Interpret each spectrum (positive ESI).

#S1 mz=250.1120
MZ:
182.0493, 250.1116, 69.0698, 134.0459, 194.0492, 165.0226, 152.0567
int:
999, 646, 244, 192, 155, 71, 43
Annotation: Likely formula C11H15N5S ([M+H]+, ion C11H16N5S+). Estimated probability 0.96. RT 5.6 min.
Peaks:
  250.1116 precursor
  194.0492 C7H8N5S+
  182.0493 C6H8N5S+
  165.0226 C6H5N4S+
  134.0459 C5H4N5+
  69.0698 C5H9+
Ranked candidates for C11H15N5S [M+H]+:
  34% N-(3-methylbut-2-enyl)-2-methylsulfanyl-7H-purin-6-amine, CSc1nc(NCC=C(C)C)c2[nH]cnc2n1
  66% other

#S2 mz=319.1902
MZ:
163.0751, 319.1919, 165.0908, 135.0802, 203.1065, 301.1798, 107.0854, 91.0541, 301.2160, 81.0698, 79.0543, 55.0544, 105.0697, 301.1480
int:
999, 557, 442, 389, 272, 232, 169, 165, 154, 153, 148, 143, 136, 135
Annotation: Composition C19H27O4+; not identified further. Estimated probability 1.00. RT 5.7 min.
Peaks:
  319.1919 precursor
  301.1798 C19H25O3+
  203.1065 C13H15O2+
  165.0908 C10H13O2+
  163.0751 C10H11O2+
  135.0802 C9H11O+
  107.0854 C8H11+
  105.0697 C8H9+
  91.0541 C7H7+
  81.0698 C6H9+
  79.0543 C6H7+
  55.0544 C4H7+

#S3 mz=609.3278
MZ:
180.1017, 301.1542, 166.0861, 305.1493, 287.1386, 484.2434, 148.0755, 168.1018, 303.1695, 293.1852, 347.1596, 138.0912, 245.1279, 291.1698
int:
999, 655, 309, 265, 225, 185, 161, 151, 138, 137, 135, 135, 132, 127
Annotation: Likely formula C33H44N4O7 ([M+H]+, ion C33H45N4O7+). Estimated probability 0.98. RT 5.7 min.
Peaks:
  484.2434 C26H34N3O6+
  347.1596 C18H23N2O5+
  305.1493 C16H21N2O4+
  303.1695 C17H23N2O3+
  301.1542 C17H21N2O3+
  293.1852 C16H25N2O3+
  291.1698 C16H23N2O3+
  287.1386 C16H19N2O3+
  245.1279 C14H17N2O2+
  180.1017 C10H14NO2+
  168.1018 C9H14NO2+
  166.0861 C9H12NO2+
  148.0755 C9H10NO+
  138.0912 C8H12NO+

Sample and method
Organism: Mus musculus
Acquired on: Q Exactive
Data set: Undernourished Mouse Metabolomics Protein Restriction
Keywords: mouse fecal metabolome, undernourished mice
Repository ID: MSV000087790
